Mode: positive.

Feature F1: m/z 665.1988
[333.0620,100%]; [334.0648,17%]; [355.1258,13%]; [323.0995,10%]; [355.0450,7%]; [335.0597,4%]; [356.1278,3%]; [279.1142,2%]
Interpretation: Unassigned. Observed at 3.0 min.

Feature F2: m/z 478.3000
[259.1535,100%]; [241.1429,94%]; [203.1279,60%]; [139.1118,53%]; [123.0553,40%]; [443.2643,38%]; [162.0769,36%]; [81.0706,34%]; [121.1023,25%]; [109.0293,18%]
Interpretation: Composition C23H44NO9+; not identified further. Estimated probability 1.00. Observed at 4.3 min.
Fragment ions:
- 81.0706 C6H9+
- 109.0293 C6H5O2+
- 139.1118 C9H15O+
- 162.0769 C6H12NO4+
- 203.1279 C10H19O4+
- 241.1429 C13H21O4+
- 259.1535 C13H23O5+
- 443.2643 C23H39O8+ (H2O + NH3 lost)

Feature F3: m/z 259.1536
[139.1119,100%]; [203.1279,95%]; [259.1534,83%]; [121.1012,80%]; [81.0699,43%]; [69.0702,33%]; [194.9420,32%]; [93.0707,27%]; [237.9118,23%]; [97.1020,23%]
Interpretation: Likely formula C13H22O5 ([M+H]+, ion C13H23O5+). Estimated probability 0.73. Observed at 2.9 min.
Fragment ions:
- 69.0702 C5H9+
- 81.0699 C6H9+
- 93.0707 C7H9+
- 97.1020 C7H13+
- 121.1012 C9H13+
- 139.1119 C9H15O+
- 203.1279 C10H19O4+ (C3H4O lost)
- 259.1534 C13H23O5+ (precursor)

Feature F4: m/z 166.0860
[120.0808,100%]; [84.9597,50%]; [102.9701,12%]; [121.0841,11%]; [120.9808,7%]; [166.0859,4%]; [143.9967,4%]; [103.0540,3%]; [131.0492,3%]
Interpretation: Likely formula C9H11NO2 ([M+H]+, ion C9H12NO2+). Estimated probability 0.98. Observed at 0.8 min.
Structure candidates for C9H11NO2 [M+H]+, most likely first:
- Phenylalanine, NC(Cc1ccccc1)C(=O)O: 0.42
- none of these: 0.58
Fragment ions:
- 120.0808 C8H10N+ (CH2O2 lost)
- 166.0859 C9H12NO2+ (precursor)

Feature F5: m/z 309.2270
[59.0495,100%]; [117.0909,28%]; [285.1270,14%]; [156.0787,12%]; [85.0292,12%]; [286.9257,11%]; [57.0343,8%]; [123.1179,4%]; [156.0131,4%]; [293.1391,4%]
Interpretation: Likely formula C15H32O6 ([M+H]+, ion C15H33O6+). Estimated probability 0.94. Observed at 2.8 min.
Structure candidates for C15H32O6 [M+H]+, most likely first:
- PPG (5), CC(O)COC(C)COC(C)COC(C)COC(C)CO: 0.28
- CC(O)COCC(C)OC(C)COCC(C)OC(C)CO: 0.08
- CC(O)COC(C)COCC(C)OCC(C)OCC(C)O: 0.04
- OCCCOCCCOCCCOCCCOCCCO: 0.03
- none of these: 0.57
Fragment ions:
- 57.0343 C3H5O+
- 59.0495 C3H7O+
- 85.0292 C4H5O2+
- 117.0909 C6H13O2+

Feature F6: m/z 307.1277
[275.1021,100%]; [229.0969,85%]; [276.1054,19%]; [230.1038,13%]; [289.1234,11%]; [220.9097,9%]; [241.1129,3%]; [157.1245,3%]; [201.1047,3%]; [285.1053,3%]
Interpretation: Likely formula C15H18N2O5 ([M+H]+, ion C15H19N2O5+). Estimated probability 0.91. Observed at 3.5 min.
Fragment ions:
- 229.0969 C13H13N2O2+ (C2H6O3 lost)
- 230.1038 C10H16NO5+ (C5H3N lost)
- 275.1021 C14H15N2O4+ (CH4O lost)

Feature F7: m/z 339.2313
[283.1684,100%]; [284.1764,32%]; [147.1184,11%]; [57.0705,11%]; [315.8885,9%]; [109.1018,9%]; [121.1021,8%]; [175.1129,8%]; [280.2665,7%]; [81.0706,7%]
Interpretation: Composition C23H31O2+; not identified further. Estimated probability 0.92. Observed at 4.5 min.
Fragment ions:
- 57.0705 C4H9+
- 81.0706 C6H9+
- 109.1018 C8H13+
- 121.1021 C9H13+
- 283.1684 C19H23O2+ (C4H8 lost)
- 284.1764 C19H24O2+•

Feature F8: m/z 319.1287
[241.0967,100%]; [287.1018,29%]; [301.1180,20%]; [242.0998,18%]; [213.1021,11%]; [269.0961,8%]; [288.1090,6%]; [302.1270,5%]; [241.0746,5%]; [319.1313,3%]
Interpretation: Likely formula C16H18N2O5 ([M+H]+, ion C16H19N2O5+). Estimated probability 0.87. Observed at 3.3 min.
Fragment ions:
- 213.1021 C13H13N2O+
- 241.0967 C14H13N2O2+ (C2H6O3 lost)
- 287.1018 C15H15N2O4+ (CH4O lost)
- 301.1180 C16H17N2O4+ (H2O lost)
- 319.1313 C16H19N2O5+ (precursor)

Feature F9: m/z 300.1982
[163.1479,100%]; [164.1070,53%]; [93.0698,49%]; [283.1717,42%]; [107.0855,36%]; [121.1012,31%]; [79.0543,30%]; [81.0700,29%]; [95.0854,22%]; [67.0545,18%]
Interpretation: Composition C16H30NO2S+; not identified further. Estimated probability 0.93. Observed at 4.0 min.
Fragment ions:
- 67.0545 C5H7+
- 79.0543 C6H7+
- 81.0700 C6H9+
- 93.0698 C7H9+
- 95.0854 C7H11+
- 107.0855 C8H11+
- 121.1012 C9H13+
- 163.1479 C12H19+
- 164.1070 C10H14NO+
- 283.1717 C16H27O2S+ (NH3 lost)

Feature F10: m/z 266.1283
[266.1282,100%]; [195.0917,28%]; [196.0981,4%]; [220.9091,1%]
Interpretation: Likely formula C16H15N3O ([M+H]+, ion C16H16N3O+). Estimated probability 0.86. Observed at 1.8 min.
Fragment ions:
- 195.0917 C13H11N2+ (C3H5NO lost)
- 196.0981 C13H12N2+•
- 266.1282 C16H16N3O+ (precursor)

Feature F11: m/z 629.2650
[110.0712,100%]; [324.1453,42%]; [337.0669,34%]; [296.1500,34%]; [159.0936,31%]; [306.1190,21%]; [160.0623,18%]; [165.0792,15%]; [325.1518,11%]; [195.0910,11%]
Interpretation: Composition C28H37N8O9+; not identified further. Estimated probability 0.97. Observed at 0.5 min.
Fragment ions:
- 110.0712 C5H8N3+
- 160.0623 C7H6N5+
- 165.0792 C9H11NO2+•
- 195.0910 C13H11N2+

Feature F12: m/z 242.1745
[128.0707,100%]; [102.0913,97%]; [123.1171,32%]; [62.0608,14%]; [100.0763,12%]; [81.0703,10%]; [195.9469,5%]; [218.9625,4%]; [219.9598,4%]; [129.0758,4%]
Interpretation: Composition C13H24NO3+; not identified further. Estimated probability 0.94. Observed at 2.1 min.
Fragment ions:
- 62.0608 C2H8NO+
- 81.0703 C6H9+
- 100.0763 C5H10NO+
- 102.0913 C5H12NO+
- 123.1171 C9H15+
- 128.0707 C6H10NO2+

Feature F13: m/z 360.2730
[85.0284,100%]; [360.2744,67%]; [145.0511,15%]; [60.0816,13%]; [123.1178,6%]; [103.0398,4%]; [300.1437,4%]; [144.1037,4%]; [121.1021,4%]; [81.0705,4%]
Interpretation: Fragments are those of a acylcarnitine. Mass fits CAR 12:0;O, C19H37NO5, as [M+H]+. Observed at 3.8 min.
Fragment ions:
- 60.0816 C3H10N+
- 85.0284 C4H5O2+
- 103.0398 C4H7O3+
- 123.1178 C9H15+
- 360.2744 C19H38NO5+ (precursor)

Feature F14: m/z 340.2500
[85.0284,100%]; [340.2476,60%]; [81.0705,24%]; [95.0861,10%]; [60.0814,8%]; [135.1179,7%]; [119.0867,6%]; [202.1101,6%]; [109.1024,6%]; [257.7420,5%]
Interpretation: Composition C19H34NO4+; not identified further. Estimated probability 1.00. Observed at 3.8 min.
Fragment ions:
- 60.0814 C3H10N+
- 81.0705 C6H9+
- 85.0284 C4H5O2+
- 95.0861 C7H11+
- 135.1179 C10H15+
- 340.2476 C19H34NO4+ (precursor)

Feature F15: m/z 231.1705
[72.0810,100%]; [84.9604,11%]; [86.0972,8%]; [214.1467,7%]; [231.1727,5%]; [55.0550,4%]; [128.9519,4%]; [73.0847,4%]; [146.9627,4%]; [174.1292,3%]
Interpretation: Likely formula C11H22N2O3 ([M+H]+, ion C11H23N2O3+). Class: Carboxylic acids and derivatives. Estimated probability 0.96. Observed at 0.9 min.
Structure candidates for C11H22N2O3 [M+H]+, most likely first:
- Valylleucine, CC(C)CC(NC(=O)C(N)C(C)C)C(=O)O: 0.08
- ValylIsoleucine, CCC(C)C(NC(=O)C(N)C(C)C)C(=O)O: 0.05
- none of these: 0.87
Fragment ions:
- 55.0550 C4H7+
- 72.0810 C4H10N+
- 86.0972 C5H12N+
- 231.1727 C11H23N2O3+ (precursor)

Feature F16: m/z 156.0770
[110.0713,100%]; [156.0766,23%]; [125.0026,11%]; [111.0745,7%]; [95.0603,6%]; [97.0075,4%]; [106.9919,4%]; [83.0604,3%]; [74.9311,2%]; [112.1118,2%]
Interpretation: Neutral formula C6H9N3O2 ([M+H]+); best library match histidine, SMILES NC(Cc1cnc[nH]1)C(=O)O. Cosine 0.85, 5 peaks. Observed at 0.5 min.
Fragment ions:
- 83.0604 C4H7N2+ (C2H3NO2 lost)
- 95.0603 C5H7N2+ (CH3NO2 lost)
- 110.0713 C5H8N3+ histidine immonium
- 156.0766 C6H10N3O2+ (precursor)

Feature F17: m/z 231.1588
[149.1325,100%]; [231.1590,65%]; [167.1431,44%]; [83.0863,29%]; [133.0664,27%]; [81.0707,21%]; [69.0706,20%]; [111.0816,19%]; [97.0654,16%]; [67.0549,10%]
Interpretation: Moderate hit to Dodecanedioic acid, C(=O)(O)CCCCCCCCCCC(=O)O; C12H22O4 as [M+H]+. The formula is firmer than the structure. The spectrum does not place double bonds or branches. Observed at 3.8 min.
Fragment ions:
- 67.0549 C5H7+
- 69.0706 C5H9+
- 81.0707 C6H9+
- 83.0863 C6H11+
- 97.0654 C6H9O+
- 149.1325 C11H17+ (CH6O4 lost)
- 167.1431 C11H19O+ (CH2O2 + H2O lost)
- 231.1590 C12H23O4+ (precursor)

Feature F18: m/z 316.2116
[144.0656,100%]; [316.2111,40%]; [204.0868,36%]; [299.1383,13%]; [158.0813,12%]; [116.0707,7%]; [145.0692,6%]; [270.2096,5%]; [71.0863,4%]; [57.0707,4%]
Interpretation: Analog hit: a known compound | CCCCCC(CC)NC(CCCC(=O)O)C(=O)O | [M+H]+ | delta +42.0106 | +C2H2O. So [M+H]+ of C16H29NO5. Treat the relationship as a lead only. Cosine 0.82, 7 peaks. Observed at 3.4 min.
Fragment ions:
- 57.0707 C4H9+
- 71.0863 C5H11+
- 116.0707 C5H10NO2+
- 144.0656 C6H10NO3+
- 158.0813 C7H12NO3+
- 204.0868 C8H14NO5+
- 316.2111 C16H30NO5+ (precursor)

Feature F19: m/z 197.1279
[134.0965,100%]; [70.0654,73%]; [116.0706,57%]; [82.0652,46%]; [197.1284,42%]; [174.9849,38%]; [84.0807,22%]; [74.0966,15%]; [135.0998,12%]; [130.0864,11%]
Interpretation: Likely formula C10H16N2O2 ([M+H]+, ion C10H17N2O2+). Estimated probability 0.94. Observed at 0.8 min.
Fragment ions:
- 70.0654 C4H8N+
- 74.0966 C4H12N+
- 82.0652 C5H8N+
- 84.0807 C5H10N+
- 116.0706 C5H10NO2+ (C5H7N lost)
- 130.0864 C6H12NO2+ (C4H5N lost)
- 134.0965 C9H12N+ (CH5NO2 lost)
- 197.1284 C10H17N2O2+ (precursor)

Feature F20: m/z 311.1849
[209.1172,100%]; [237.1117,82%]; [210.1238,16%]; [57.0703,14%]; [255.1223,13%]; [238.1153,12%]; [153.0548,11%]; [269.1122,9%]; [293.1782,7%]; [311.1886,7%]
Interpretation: Ion formula probably C17H27O5+. Estimated probability 0.83. Observed at 4.5 min.
Fragment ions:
- 57.0703 C4H9+
- 153.0548 C8H9O3+
- 209.1172 C12H17O3+
- 210.1238 C12H18O3+•
- 237.1117 C13H17O4+ (C4H10O lost)
- 255.1223 C13H19O5+ (C4H8 lost)
- 311.1886 C17H27O5+ (precursor)

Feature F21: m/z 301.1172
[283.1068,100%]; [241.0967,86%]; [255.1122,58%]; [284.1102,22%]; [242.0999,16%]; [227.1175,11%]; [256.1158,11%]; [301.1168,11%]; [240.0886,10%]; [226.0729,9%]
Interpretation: Composition C16H17N2O4+; not identified further. Estimated probability 1.00. Observed at 3.0 min.
Fragment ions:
- 227.1175 C14H15N2O+ (C2H2O3 lost)
- 241.0967 C14H13N2O2+ (C2H4O2 lost)
- 255.1122 C15H15N2O2+ (CH2O2 lost)
- 283.1068 C16H15N2O3+ (H2O lost)
- 301.1168 C16H17N2O4+ (precursor)

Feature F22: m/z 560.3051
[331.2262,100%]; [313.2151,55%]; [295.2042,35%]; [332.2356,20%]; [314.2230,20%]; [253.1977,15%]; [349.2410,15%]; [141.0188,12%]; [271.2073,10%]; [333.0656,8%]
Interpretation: Composition C27H46NO11+; not identified further. Estimated probability 0.95. Observed at 2.9 min.
Fragment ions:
- 141.0188 C6H5O4+
- 271.2073 C19H27O+
- 295.2042 C21H27O+
- 314.2230 C21H30O2+•
- 331.2262 C21H31O3+
- 332.2356 C24H30N+
- 349.2410 C24H31NO+•

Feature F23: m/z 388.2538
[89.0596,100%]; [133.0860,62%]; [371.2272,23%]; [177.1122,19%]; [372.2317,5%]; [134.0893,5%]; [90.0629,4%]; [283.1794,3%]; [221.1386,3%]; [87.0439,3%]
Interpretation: Octaethylene glycol, OCCOCCOCCOCCOCCOCCOCCOCCO; C16H34O9, [M+NH4]+. No standard was run. Estimated probability 0.90. Observed at 1.9 min.
Structure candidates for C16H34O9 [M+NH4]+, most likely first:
- Octaethylene glycol, OCCOCCOCCOCCOCCOCCOCCOCCO: 0.90
- none of these: 0.10
Fragment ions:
- 89.0596 C4H9O2+
- 133.0860 C6H13O3+
- 177.1122 C8H17O4+
- 371.2272 C16H35O9+ (NH3 lost)

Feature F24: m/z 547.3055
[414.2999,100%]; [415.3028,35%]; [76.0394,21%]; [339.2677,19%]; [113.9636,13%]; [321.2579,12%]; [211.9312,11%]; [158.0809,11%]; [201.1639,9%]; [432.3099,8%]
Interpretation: Likely formula C26H43NO8S ([M+NH4]+, ion C26H47N2O8S+). Class: Steroids and steroid derivatives. Estimated probability 0.94. Observed at 3.9 min.
Structure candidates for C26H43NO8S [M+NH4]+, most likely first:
- CC(CCC(=O)NCC(=O)O)C1CCC2C3C(O)CC4CC(OS(=O)(=O)O)CCC4(C)C3CCC12C: 0.13
- glycochenodeoxycholic acid 7-sulfate, CC(CCC(=O)NCC(=O)O)C1CCC2C3C(OS(=O)(=O)O)CC4CC(O)CCC4(C)C3CCC12C: 0.07
- glycodeoxycholic acid 3-sulfate, CC(CCC(=O)NCC(=O)O)C1CCC2C3CCC4CC(OS(=O)(=O)O)CCC4(C)C3CC(O)C12C: 0.04
- none of these: 0.76
Fragment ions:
- 76.0394 C2H6NO2+
- 113.9636 C3NO2S+
- 158.0809 C7H12NO3+
- 201.1639 C15H21+
- 339.2677 C24H35O+

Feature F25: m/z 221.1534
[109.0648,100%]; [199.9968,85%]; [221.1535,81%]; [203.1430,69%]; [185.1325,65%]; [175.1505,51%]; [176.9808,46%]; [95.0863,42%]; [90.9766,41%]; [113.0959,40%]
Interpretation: Composition C14H21O2+; not identified further. Estimated probability 0.99. Observed at 4.1 min.
Fragment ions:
- 95.0863 C7H11+
- 109.0648 C7H9O+
- 113.0959 C7H13O+
- 185.1325 C14H17+ (2 H2O lost)
- 203.1430 C14H19O+ (H2O lost)
- 221.1535 C14H21O2+ (precursor)

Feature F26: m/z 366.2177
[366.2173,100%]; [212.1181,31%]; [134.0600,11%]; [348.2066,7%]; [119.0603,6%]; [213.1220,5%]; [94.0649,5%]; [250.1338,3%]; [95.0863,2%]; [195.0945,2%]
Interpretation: Likely formula C22H27N3O2 ([M+H]+, ion C22H28N3O2+). Estimated probability 0.88. Observed at 3.6 min.
Fragment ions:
- 94.0649 C6H8N+
- 95.0863 C7H11+
- 119.0603 C7H7N2+
- 134.0600 C8H8NO+
- 212.1181 C13H14N3+
- 250.1338 C16H16N3+
- 348.2066 C22H26N3O+ (H2O lost)
- 366.2173 C22H28N3O2+ (precursor)

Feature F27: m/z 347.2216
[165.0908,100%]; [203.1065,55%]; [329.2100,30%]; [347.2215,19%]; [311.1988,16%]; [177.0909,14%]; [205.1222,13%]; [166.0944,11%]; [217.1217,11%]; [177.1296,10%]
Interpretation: Composition C21H31O4+; not identified further. Estimated probability 1.00. Observed at 4.0 min.
Fragment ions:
- 165.0908 C10H13O2+
- 177.0909 C11H13O2+
- 203.1065 C13H15O2+
- 205.1222 C13H17O2+
- 217.1217 C14H17O2+
- 311.1988 C21H27O2+ (2 H2O lost)
- 329.2100 C21H29O3+ (H2O lost)
- 347.2215 C21H31O4+ (precursor)

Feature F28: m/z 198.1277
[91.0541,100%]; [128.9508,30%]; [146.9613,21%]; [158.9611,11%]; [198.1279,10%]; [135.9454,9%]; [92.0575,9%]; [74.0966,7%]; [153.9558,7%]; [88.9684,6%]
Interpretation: Composition C14H16N+; not identified further. Class: Benzene and substituted derivatives. Estimated probability 1.00. Observed at 2.2 min.
Fragment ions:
- 91.0541 C7H7+
- 198.1279 C14H16N+ (precursor)

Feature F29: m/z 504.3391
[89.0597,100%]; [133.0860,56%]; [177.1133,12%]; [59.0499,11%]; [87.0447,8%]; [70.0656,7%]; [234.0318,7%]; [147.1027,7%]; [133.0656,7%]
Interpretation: Likely formula C22H46O11 ([M+NH4]+, ion C22H50NO11+). Estimated probability 0.94. Observed at 2.6 min.
Structure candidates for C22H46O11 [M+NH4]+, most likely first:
- CCOCCOCCOCCOCCOCCOCCOCCOCCOCCOCCO: 0.50
- CCC(O)COCCOCCOCCOCCOCCOCCOCCOCCOCCO: 0.04
- none of these: 0.46
Fragment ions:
- 59.0499 C3H7O+
- 87.0447 C4H7O2+
- 89.0597 C4H9O2+
- 133.0656 C9H9O+
- 133.0860 C6H13O3+
- 177.1133 C8H17O4+

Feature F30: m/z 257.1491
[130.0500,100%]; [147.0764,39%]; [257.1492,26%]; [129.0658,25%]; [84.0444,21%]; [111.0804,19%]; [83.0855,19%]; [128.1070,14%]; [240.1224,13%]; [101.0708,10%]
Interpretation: Likely formula C12H20N2O4 ([M+H]+, ion C12H21N2O4+). Estimated probability 0.74. Observed at 2.2 min.
Structure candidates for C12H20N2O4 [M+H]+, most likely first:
- N(2)-[(2E)-3-methylhex-2-enoyl]-glutamine, CCCC(C)=CC(=O)NC(CCC(N)=O)C(=O)O: 0.17
- 5-amino-2-(hept-2-enoylamino)-5-oxopentanoic acid, CCCCC=CC(=O)NC(CCC(N)=O)C(=O)O (in silico): 0.06
- none of these: 0.77
Fragment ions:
- 83.0855 C6H11+
- 84.0444 C4H6NO+
- 101.0708 C4H9N2O+
- 111.0804 C7H11O+
- 128.1070 C7H14NO+
- 129.0658 C5H9N2O2+
- 130.0500 C5H8NO3+
- 147.0764 C5H11N2O3+
- 240.1224 C12H18NO4+ (NH3 lost)
- 257.1492 C12H21N2O4+ (precursor)

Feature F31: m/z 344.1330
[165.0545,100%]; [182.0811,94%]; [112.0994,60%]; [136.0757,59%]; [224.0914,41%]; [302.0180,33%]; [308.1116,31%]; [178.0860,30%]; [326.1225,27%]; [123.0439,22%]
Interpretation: Likely formula C15H21NO8 ([M+H]+, ion C15H22NO8+). Class: Carboxylic acids and derivatives. Estimated probability 0.99. Observed at 0.4 min.
Structure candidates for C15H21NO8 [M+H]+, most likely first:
- O=C(O)C(Cc1ccc(O)cc1)NC1OC(CO)C(O)C(O)C1O: 0.15
- N-(1-deoxy-fructopyranos-1-yl)-tyrosine betaine, O=C(O)C(Cc1ccc(O)cc1)NCC1(O)OCC(O)C(O)C1O: 0.05
- N-Fructosyl tyrosine, O=C(O)C(Cc1ccc(O)cc1)NCC1(O)OC(CO)C(O)C1O: 0.03
- O=C(O)C(Cc1ccc(O)cc1)NC1(CO)OC(CO)C(O)C1O: 0.03
- none of these: 0.74
Fragment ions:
- 123.0439 C7H7O2+
- 136.0757 C8H10NO+
- 165.0545 C9H9O3+
- 178.0860 C10H12NO2+
- 182.0811 C9H12NO3+
- 224.0914 C11H14NO4+
- 308.1116 C15H18NO6+ (2 H2O lost)
- 326.1225 C15H20NO7+ (H2O lost)

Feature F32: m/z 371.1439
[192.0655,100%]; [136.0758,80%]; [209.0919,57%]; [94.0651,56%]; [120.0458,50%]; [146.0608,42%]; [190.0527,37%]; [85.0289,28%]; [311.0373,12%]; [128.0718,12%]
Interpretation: Likely formula C16H22N2O8 ([M+H]+, ion C16H23N2O8+). Estimated probability 0.98. Observed at 0.6 min.
Structure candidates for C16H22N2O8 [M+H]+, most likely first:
- NC(CC(=O)c1ccccc1NC1OC(CO)C(O)C(O)C1O)C(=O)O: 0.19
- Nc1ccccc1C(=O)CC(NC1OC(CO)C(O)C(O)C1O)C(=O)O (in silico): 0.09
- Nc1ccccc1C(=O)CC(NCC(=O)C(O)C(O)C(O)CO)C(=O)O (in silico): 0.03
- none of these: 0.69
Fragment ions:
- 85.0289 C4H5O2+
- 94.0651 C6H8N+
- 136.0758 C8H10NO+
- 146.0608 C9H8NO+
- 192.0655 C10H10NO3+
- 209.0919 C10H13N2O3+

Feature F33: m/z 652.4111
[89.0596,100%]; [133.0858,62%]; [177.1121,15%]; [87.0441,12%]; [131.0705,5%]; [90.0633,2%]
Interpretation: Formula C28H58O15, ion [M+NH4]+. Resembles HO-PEG14-OH (OCCOCCOCCOCCOCCOCCOCCOCCOCCOCCOCCOCCOCCOCCO) but not peak for peak; possibly an isomer. Observed at 2.6 min.
Fragment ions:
- 87.0441 C4H7O2+
- 89.0596 C4H9O2+
- 131.0705 C6H11O3+
- 133.0858 C6H13O3+
- 177.1121 C8H17O4+

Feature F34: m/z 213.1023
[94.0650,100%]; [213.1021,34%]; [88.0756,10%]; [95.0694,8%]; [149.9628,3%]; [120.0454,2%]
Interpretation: 1,3-Diphenylurea, O=C(Nc1ccccc1)Nc1ccccc1; C13H12N2O, [M+H]+. No standard was run. Estimated probability 0.98. Observed at 3.9 min.
Structure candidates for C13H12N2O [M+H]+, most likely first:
- 1,3-Diphenylurea, O=C(Nc1ccccc1)Nc1ccccc1: 0.98
- none of these: 0.02
Fragment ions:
- 94.0650 C6H8N+
- 213.1021 C13H13N2O+ (precursor)

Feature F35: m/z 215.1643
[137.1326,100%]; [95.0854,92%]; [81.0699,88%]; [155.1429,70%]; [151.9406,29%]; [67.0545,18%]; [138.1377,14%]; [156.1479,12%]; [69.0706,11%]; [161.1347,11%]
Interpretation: Likely formula C12H22O3 ([M+H]+, ion C12H23O3+). Estimated probability 0.94. Observed at 4.7 min.
Structure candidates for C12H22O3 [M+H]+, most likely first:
- CCCCCCC1CC(OC(C)=O)CO1: 0.40
- 9-oxodecyl acetate, CC(=O)CCCCCCCCOC(C)=O: 0.04
- none of these: 0.56
Fragment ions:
- 67.0545 C5H7+
- 69.0706 C5H9+
- 81.0699 C6H9+
- 95.0854 C7H11+
- 137.1326 C10H17+ (C2H6O3 lost)
- 155.1429 C10H19O+ (C2H4O2 lost)

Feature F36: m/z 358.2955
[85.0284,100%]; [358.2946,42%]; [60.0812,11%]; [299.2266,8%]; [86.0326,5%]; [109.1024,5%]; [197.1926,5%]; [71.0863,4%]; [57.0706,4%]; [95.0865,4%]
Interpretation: Composition C20H40NO4+; not identified further. Class: Fatty Acyls. Estimated probability 1.00. Observed at 4.6 min.
Fragment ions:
- 60.0812 C3H10N+
- 71.0863 C5H11+
- 85.0284 C4H5O2+
- 358.2946 C20H40NO4+ (precursor)

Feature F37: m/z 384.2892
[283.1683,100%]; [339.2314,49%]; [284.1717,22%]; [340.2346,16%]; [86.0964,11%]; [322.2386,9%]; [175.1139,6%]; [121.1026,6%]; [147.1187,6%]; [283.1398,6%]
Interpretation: Composition C25H38NO2+; not identified further. Estimated probability 0.97. Observed at 4.5 min.
Structure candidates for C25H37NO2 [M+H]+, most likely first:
- Cc1cc(C(c2cc(C)cc(C(C)(C)C)c2O)N(C)C)c(O)c(C(C)(C)C)c1 (in silico): 0.06
- CN(C)CC1=CCC(C(=O)CCc2cc(C(C)(C)C)c(O)c(C(C)(C)C)c2)=C1: 0.04
- none of these: 0.90
Fragment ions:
- 86.0964 C5H12N+
- 283.1683 C19H23O2+
- 339.2314 C23H31O2+ (C2H7N lost)

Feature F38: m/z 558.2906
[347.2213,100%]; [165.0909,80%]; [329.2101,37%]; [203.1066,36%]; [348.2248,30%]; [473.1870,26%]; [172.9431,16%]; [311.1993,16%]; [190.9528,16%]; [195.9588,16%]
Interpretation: Composition C27H44NO11+; not identified further. Estimated probability 0.97. Observed at 4.0 min.
Fragment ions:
- 165.0909 C10H13O2+
- 203.1066 C13H15O2+
- 329.2101 C21H29O3+
- 347.2213 C21H31O4+
- 473.1870 C21H31NO11+•

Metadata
Species: Homo sapiens
Acquired on: Q Exactive
Preparation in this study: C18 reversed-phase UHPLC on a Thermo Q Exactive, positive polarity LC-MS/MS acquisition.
Method: C18 RP-UHPLC, positive mode, Q Exactive
Material: blood plasma
Dataset: ONR HumanStudy
MassIVE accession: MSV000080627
